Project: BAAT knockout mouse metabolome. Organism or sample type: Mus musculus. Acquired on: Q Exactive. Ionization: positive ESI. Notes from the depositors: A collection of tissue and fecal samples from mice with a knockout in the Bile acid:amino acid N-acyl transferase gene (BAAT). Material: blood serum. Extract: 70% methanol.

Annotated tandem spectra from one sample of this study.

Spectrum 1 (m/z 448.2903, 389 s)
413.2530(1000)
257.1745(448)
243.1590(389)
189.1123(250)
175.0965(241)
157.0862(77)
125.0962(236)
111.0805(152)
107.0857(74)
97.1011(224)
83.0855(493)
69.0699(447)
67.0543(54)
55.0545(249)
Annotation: Ion C22H42NO8+, likely [M+NH4]+ of C22H38O8; structure open. Likely class: Fatty Acyls.
Peaks: 55.0545 C4H7+; 67.0543 C5H7+; 69.0699 C5H9+; 83.0855 C6H11+; 97.1011 C7H13+; 107.0857 C8H11+; 111.0805 C7H11O+; 125.0962 C8H13O+; 157.0862 C8H13O3+; 175.0965 C8H15O4+; 189.1123 C9H17O4+; 243.1590 C13H23O4+; 257.1745 C14H25O4+ loss of C8H17NO4; 413.2530 C22H37O7+ loss of H2O + NH3
Chance of each structure for C22H38O8 [M+NH4]+: 12% CC(C)(COC(=O)CCCCCCCC(=O)O)COC(=O)CCCCCCC(=O)O (in silico); 4% 9-[4-(8-carboxyoctanoyloxy)butoxy]-9-oxononanoic acid, O=C(O)CCCCCCCC(=O)OCCCCOC(=O)CCCCCCCC(=O)O; 84% other

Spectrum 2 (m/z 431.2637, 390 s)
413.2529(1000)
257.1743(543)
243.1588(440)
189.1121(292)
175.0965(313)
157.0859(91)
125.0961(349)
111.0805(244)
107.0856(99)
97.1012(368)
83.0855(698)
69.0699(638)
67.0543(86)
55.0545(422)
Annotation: Ion C22H39O8+, likely [M+H]+ of C22H38O8; structure open.
Peaks: 55.0545 C4H7+; 67.0543 C5H7+; 69.0699 C5H9+; 83.0855 C6H11+; 97.1012 C7H13+; 107.0856 C8H11+; 111.0805 C7H11O+; 125.0961 C8H13O+; 157.0859 C8H13O3+; 175.0965 C8H15O4+; 189.1121 C9H17O4+; 243.1588 C13H23O4+ loss of C9H16O4; 257.1743 C14H25O4+ loss of C8H14O4; 413.2529 C22H37O7+ loss of H2O
Chance of each structure for C22H38O8 [M+H]+: 22% CC(C)(COC(=O)CCCCCCCC(=O)O)COC(=O)CCCCCCC(=O)O (in silico); 78% other

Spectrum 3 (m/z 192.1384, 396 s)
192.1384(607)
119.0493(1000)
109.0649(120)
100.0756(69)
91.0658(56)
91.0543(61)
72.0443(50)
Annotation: Composition C12H18NO+; not identified further. Likely class: Benzene and substituted derivatives.
Peaks: 72.0443 C3H6NO+ loss of C9H12; 91.0543 C7H7+ loss of C5H11NO; 100.0756 C5H10NO+ loss of C7H8; 109.0649 C7H9O+ loss of C5H9N; 119.0493 C8H7O+ loss of C4H11N; 192.1384 precursor

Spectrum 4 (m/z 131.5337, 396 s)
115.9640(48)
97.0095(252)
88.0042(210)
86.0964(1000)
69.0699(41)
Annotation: Not annotated.

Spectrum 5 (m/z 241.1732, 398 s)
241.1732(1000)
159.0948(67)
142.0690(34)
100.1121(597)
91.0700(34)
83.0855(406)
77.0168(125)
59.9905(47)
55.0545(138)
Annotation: Neutral formula C13H24N2S ([M+H]+); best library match N,N'-Dicyclohexylthiourea, SMILES S=C(NC1CCCCC1)NC1CCCCC1.
Peaks: 55.0545 C4H7+ loss of C9H18N2S; 59.9905 CH2NS+ loss of C12H23N; 83.0855 C6H11+ (*C1CCCCC1); 100.1121 C6H14N+ (*NC1CCCCC1); 142.0690 C7H12NS+ (*C(=S)NC1CCCCC1); 159.0948 C7H15N2S+ (*NC(=S)NC1CCCCC1); 241.1732 precursor

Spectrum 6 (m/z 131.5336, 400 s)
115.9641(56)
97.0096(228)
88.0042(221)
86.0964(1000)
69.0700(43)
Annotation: No confident match or formula.

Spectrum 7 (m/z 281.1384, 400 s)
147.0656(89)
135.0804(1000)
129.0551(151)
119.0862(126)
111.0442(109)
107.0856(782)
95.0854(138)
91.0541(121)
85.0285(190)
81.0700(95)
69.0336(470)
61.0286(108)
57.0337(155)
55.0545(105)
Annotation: Composition C15H21O5+; not identified further.
Peaks: 55.0545 C4H7+; 57.0337 C3H5O+; 61.0286 C2H5O2+; 69.0336 C4H5O+; 81.0700 C6H9+; 85.0285 C4H5O2+ loss of C11H16O3; 91.0541 C7H7+ loss of C8H14O5; 95.0854 C7H11+ loss of C8H10O5; 107.0856 C8H11+ loss of C7H10O5; 111.0442 C6H7O2+ loss of C9H14O3; 119.0862 C9H11+ loss of C6H10O5; 129.0551 C6H9O3+ loss of C9H12O2; 135.0804 C9H11O+ loss of C6H10O4; 147.0656 C6H11O4+ loss of C9H10O
Chance of each structure for C15H22O6 [M+H-H2O]+: 27% Cc1ccc(C2OC(CO)C(O)C(C(O)CO)O2)cc1C; 9% Cc1ccc(C2OCC(O)C(C(O)C(O)CO)O2)cc1C; 7% Cc1ccc(C2OCC(O)C(C(O)C(O)CO)O2)c(C)c1; 57% other

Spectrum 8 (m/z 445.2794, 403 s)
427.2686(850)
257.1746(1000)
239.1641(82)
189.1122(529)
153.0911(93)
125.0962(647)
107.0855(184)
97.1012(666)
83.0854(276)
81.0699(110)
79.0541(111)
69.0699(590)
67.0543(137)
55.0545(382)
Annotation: Ion C23H41O8+, likely [M+H]+ of C23H40O8; structure open.
Peaks: 55.0545 C4H7+; 67.0543 C5H7+; 69.0699 C5H9+; 79.0541 C6H7+; 81.0699 C6H9+; 83.0854 C6H11+; 97.1012 C7H13+; 107.0855 C8H11+; 125.0962 C8H13O+; 153.0911 C9H13O2+; 189.1122 C9H17O4+; 239.1641 C14H23O3+; 257.1746 C14H25O4+ loss of C9H16O4; 427.2686 C23H39O7+ loss of H2O
Chance of each structure for C23H40O8 [M+H]+: 14% CC(C)(COC(=O)CCCCCCCC(=O)O)COC(=O)CCCCCCCC(=O)O (in silico); 86% other

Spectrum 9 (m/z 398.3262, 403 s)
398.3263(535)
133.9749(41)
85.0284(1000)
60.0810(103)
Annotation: CAR 16:1, C23H43NO4, [M+H]+; acylcarnitine by its class-specific fragments. The chain is known only by its carbons and double bonds.
Peaks: 60.0810 C3H10N+; 85.0284 C4H5O2+; 398.3263 precursor

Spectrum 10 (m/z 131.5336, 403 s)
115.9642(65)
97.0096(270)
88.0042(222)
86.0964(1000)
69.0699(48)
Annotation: Unassigned.

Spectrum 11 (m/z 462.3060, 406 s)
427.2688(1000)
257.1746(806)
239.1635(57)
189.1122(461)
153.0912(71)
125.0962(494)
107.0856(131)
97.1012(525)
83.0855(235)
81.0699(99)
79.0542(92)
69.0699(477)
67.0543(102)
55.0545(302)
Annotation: Ion C23H44NO8+, likely [M+NH4]+ of C23H40O8; structure open.
Peaks: 55.0545 C4H7+; 67.0543 C5H7+; 69.0699 C5H9+; 79.0542 C6H7+; 81.0699 C6H9+; 83.0855 C6H11+; 97.1012 C7H13+; 107.0856 C8H11+; 125.0962 C8H13O+; 153.0912 C9H13O2+; 189.1122 C9H17O4+; 239.1635 C14H23O3+; 257.1746 C14H25O4+; 427.2688 C23H39O7+ loss of H2O + NH3
Chance of each structure for C23H40O8 [M+NH4]+: 13% CC(C)(COC(=O)CCCCCCCC(=O)O)COC(=O)CCCCCCCC(=O)O (in silico); 3% O=C(O)CCCCCCCC(=O)OCCCCCOC(=O)CCCCCCCC(=O)O (in silico); 84% other

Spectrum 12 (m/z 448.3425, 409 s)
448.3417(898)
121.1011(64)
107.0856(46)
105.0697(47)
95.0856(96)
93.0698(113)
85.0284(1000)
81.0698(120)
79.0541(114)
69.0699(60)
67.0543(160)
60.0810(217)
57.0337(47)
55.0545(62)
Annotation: CAR 20:4, C27H45NO4, [M+H]+ (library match). The chain is known only by its carbons and double bonds.
Peaks: 55.0545 C4H7+; 57.0337 C3H5O+; 60.0810 C3H10N+; 67.0543 C5H7+; 69.0699 C5H9+; 79.0541 C6H7+; 81.0698 C6H9+; 85.0284 C4H5O2+; 93.0698 C7H9+; 95.0856 C7H11+; 105.0697 C8H9+; 107.0856 C8H11+; 121.1011 C9H13+; 448.3417 precursor

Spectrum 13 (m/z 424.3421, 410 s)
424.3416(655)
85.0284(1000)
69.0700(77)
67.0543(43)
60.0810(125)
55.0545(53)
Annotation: Composition C25H46NO4+; not identified further. Likely class: Fatty Acyls.
Peaks: 55.0545 C4H7+; 60.0810 C3H10N+; 67.0543 C5H7+; 69.0700 C5H9+; 85.0284 C4H5O2+; 424.3416 precursor

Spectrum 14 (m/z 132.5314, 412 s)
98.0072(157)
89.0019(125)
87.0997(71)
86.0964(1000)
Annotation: Unknown.

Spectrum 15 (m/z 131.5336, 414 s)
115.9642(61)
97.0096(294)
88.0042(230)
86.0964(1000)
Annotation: Unassigned.

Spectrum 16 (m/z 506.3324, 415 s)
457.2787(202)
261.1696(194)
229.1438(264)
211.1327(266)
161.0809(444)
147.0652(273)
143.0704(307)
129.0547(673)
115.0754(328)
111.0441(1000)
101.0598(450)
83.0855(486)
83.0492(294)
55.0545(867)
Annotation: Ion C25H48NO9+, likely [M+NH4]+ of C25H44O9; structure open.
Peaks: 55.0545 C4H7+; 83.0492 C5H7O+; 83.0855 C6H11+; 101.0598 C5H9O2+; 111.0441 C6H7O2+; 115.0754 C6H11O2+; 129.0547 C6H9O3+; 143.0704 C7H11O3+; 147.0652 C6H11O4+; 161.0809 C7H13O4+; 211.1327 C12H19O3+; 229.1438 C12H21O4+; 261.1696 C13H25O5+; 457.2787 C24H41O8+ loss of CH7NO
Chance of each structure for C25H44O9 [M+NH4]+: 15% COC(=O)CCCCC(=O)OCCCCCCOC(=O)CCCCC(=O)OCCCCCCO (in silico); 85% other

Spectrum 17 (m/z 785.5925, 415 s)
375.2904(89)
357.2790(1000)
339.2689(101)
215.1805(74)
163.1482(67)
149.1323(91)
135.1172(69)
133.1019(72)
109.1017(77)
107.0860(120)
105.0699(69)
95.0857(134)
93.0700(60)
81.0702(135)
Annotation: Composition C48H81O8+; not identified further.
Peaks: 81.0702 C6H9+; 93.0700 C7H9+; 95.0857 C7H11+; 105.0699 C8H9+; 107.0860 C8H11+; 109.1017 C8H13+; 133.1019 C10H13+; 135.1172 C10H15+; 149.1323 C11H17+; 163.1482 C12H19+; 339.2689 C24H35O+; 357.2790 C24H37O2+; 375.2904 C24H39O3+
Chance of each structure for C24H40O4 [2M+H]+: 30% Deoxycholic acid, CC(CCC(=O)O)C1CCC2C3CCC4CC(O)CCC4(C)C3CC(O)C12C; 4% ChenoDeoxyCholic acid, CC(CCC(=O)O)C1CCC2C3C(O)CC4CC(O)CCC4(C)C3CCC12C; 66% other

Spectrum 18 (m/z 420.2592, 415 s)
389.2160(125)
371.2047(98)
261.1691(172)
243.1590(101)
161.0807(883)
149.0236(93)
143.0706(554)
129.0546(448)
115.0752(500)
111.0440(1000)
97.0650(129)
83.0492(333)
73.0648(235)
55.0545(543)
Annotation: Ion C20H38NO8+, likely [M+NH4]+ of C20H34O8; structure open. Likely class: Fatty Acyls.
Peaks: 55.0545 C4H7+; 73.0648 C4H9O+; 83.0492 C5H7O+; 97.0650 C6H9O+; 111.0440 C6H7O2+; 115.0752 C6H11O2+; 129.0546 C6H9O3+; 143.0706 C7H11O3+; 149.0236 C8H5O3+; 161.0807 C7H13O4+; 243.1590 C13H23O4+ loss of C7H15NO4; 261.1691 C13H25O5+ loss of C7H13NO3; 389.2160 C19H33O8+ loss of CH5N
Chance of each structure for C20H34O8 [M+NH4]+: 7% COC(=O)CCCCC(=O)OCCCCCCOC(=O)CCCCC(=O)OC (in silico); 6% O=C(O)CCCCCC(=O)OCCCCCCOC(=O)CCCCCC(=O)O (in silico); 87% other

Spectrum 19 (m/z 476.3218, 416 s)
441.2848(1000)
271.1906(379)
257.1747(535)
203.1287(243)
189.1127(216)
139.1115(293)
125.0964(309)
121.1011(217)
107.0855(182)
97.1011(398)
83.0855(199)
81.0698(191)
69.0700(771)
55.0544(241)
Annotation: Ion C24H46NO8+, likely [M+NH4]+ of C24H42O8; structure open. Likely class: Fatty Acyls.
Peaks: 55.0544 C4H7+; 69.0700 C5H9+; 81.0698 C6H9+; 83.0855 C6H11+; 97.1011 C7H13+; 107.0855 C8H11+; 121.1011 C9H13+; 125.0964 C8H13O+; 139.1115 C9H15O+; 189.1127 C9H17O4+; 203.1287 C10H19O4+; 257.1747 C14H25O4+; 271.1906 C15H27O4+; 441.2848 C24H41O7+ loss of H2O + NH3
Chance of each structure for C24H42O8 [M+NH4]+: 17% CC(C)(COC(=O)CCCCCCCCC(=O)O)COC(=O)CCCCCCCC(=O)O (in silico); 4% 10-[4-(9-carboxynonanoyloxy)butoxy]-10-oxodecanoic acid, O=C(O)CCCCCCCCC(=O)OCCCCOC(=O)CCCCCCCCC(=O)O; 79% other

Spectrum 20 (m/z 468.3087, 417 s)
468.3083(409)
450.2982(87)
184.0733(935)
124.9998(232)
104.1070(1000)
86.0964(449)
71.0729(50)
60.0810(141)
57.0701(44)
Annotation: lysophosphatidylcholine; LPC 14:0; C22H46NO7P; [M+H]+. The spectrum gives chain length, not branching or attachment site.
Peaks: 57.0701 C4H9+; 60.0810 C3H10N+; 86.0964 C5H12N+; 104.1070 C5H14NO+; 124.9998 C2H6O4P+; 184.0733 C5H15NO4P+; 450.2982 C22H45NO6P+ loss of H2O; 468.3083 precursor

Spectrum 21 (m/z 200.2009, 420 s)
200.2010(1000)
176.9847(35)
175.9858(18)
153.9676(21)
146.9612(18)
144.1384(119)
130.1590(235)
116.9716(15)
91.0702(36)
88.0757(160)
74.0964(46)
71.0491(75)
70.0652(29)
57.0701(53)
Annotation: Ion C12H26NO+, likely [M+H]+ of C12H25NO; structure open.
Peaks: 57.0701 C4H9+ loss of C8H17NO; 70.0652 C4H8N+ loss of C8H18O; 71.0491 C4H7O+ loss of C8H19N; 74.0964 C4H12N+ loss of C8H14O; 88.0757 C4H10NO+ loss of C8H16; 130.1590 C8H20N+ loss of C4H6O; 144.1384 C8H18NO+ loss of C4H8; 200.2010 precursor
Chance of each structure for C12H25NO [M+H]+: 48% N,N-dibutylbutanamide, CCCCN(CCCC)C(=O)CCC; 52% other

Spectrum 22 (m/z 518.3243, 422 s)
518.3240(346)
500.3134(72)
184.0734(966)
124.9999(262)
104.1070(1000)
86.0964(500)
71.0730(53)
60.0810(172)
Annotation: LPC 18:3, C26H48NO7P, [M+H]+; lysophosphatidylcholine by its class-specific fragments. The chain is known only by its carbons and double bonds.
Peaks: 60.0810 C3H10N+; 86.0964 C5H12N+; 104.1070 C5H14NO+; 124.9999 C2H6O4P+; 184.0734 C5H15NO4P+; 500.3134 C26H47NO6P+ loss of H2O; 518.3240 precursor

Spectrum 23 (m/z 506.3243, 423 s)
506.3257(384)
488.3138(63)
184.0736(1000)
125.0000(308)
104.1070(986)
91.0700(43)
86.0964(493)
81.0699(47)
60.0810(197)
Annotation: Fragments are those of a lysophosphatidylcholine. Mass fits LPC 17:2, C25H48NO7P, as [M+H]+. Double-bond position and branching are not determined.
Peaks: 60.0810 C3H10N+; 81.0699 C6H9+; 86.0964 C5H12N+; 104.1070 C5H14NO+; 125.0000 C2H6O4P+; 184.0736 C5H15NO4P+; 488.3138 C25H47NO6P+ loss of H2O; 506.3257 precursor

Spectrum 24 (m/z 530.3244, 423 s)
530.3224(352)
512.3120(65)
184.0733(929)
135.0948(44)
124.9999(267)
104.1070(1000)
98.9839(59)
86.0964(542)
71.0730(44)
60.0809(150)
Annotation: LPC 19:4, C27H48NO7P, [M+H]+; lysophosphatidylcholine by its class-specific fragments. The chain is known only by its carbons and double bonds.
Peaks: 60.0809 C3H10N+; 86.0964 C5H12N+; 98.9839 H4O4P+; 104.1070 C5H14NO+; 124.9999 C2H6O4P+; 184.0733 C5H15NO4P+; 512.3120 C27H47NO6P+ loss of H2O; 530.3224 precursor

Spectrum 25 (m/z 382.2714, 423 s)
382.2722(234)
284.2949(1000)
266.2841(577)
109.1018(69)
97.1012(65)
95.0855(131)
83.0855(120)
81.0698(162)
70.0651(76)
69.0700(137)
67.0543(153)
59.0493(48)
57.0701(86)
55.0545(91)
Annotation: Level 3: C18H40NO5P | [M+H]+ | SPBP 18:0;O2 or isomer. (sphingoid base phosphate).
Peaks: 81.0698 C6H9+; 95.0855 C7H11+; 284.2949 C18H38NO+ loss of H3PO4; 382.2722 precursor

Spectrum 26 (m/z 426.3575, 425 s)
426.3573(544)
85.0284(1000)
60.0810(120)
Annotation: Composition C25H48NO4+; not identified further.
Peaks: 60.0810 C3H10N+; 85.0284 C4H5O2+; 426.3573 precursor

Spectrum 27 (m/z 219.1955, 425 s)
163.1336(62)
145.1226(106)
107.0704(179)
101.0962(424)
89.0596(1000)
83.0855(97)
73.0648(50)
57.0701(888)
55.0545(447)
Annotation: Composition C12H27O3+; not identified further. Likely class: Organooxygen compounds.
Peaks: 55.0545 C4H7+ loss of C8H20O3; 57.0701 C4H9+ loss of C8H18O3; 73.0648 C4H9O+ loss of C8H18O2; 83.0855 C6H11+ loss of C6H16O3; 101.0962 C6H13O+ loss of C6H14O2; 107.0704 C4H11O3+ loss of C8H16; 145.1226 C8H17O2+ loss of C4H10O; 163.1336 C8H19O3+ loss of C4H8

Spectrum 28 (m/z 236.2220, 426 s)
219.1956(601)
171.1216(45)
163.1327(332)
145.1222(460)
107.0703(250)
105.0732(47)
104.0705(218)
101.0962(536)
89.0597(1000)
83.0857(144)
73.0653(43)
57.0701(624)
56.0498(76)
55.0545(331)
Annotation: Composition C12H30NO3+; not identified further. Likely class: Organooxygen compounds.
Peaks: 55.0545 C4H7+ loss of C8H23NO3; 57.0701 C4H9+ loss of C8H21NO3; 73.0653 C4H9O+ loss of C8H21NO2; 83.0857 C6H11+ loss of C6H19NO3; 101.0962 C6H13O+ loss of C6H17NO2; 107.0703 C4H11O3+ loss of C8H19N; 163.1327 C8H19O3+ loss of C4H11N; 219.1956 C12H27O3+ loss of NH3

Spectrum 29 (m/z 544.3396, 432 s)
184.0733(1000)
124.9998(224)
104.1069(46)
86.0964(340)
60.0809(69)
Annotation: Fragments are those of a lysophosphatidylcholine. Mass fits LPC 20:4, C28H50NO7P, as [M+H]+. Double-bond position and branching are not determined.
Peaks: 60.0809 C3H10N+; 86.0964 C5H12N+; 104.1069 C5H14NO+; 124.9998 C2H6O4P+; 184.0733 C5H15NO4P+

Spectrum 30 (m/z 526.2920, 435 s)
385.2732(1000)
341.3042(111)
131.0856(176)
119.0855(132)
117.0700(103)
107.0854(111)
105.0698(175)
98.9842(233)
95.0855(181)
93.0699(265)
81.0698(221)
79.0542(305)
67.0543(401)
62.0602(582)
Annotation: Lipid: LPE 22:6 (C27H44NO7P, [M+H]+).
Peaks: 62.0602 C2H8NO+; 67.0543 C5H7+; 79.0542 C6H7+; 81.0698 C6H9+; 93.0699 C7H9+; 95.0855 C7H11+; 98.9842 H4O4P+; 105.0698 C8H9+; 107.0854 C8H11+; 117.0700 C9H9+; 119.0855 C9H11+; 131.0856 C10H11+; 341.3042 C21H41O3+ loss of C6H4NO4P; 385.2732 C25H37O3+ loss of C2H8NO4P
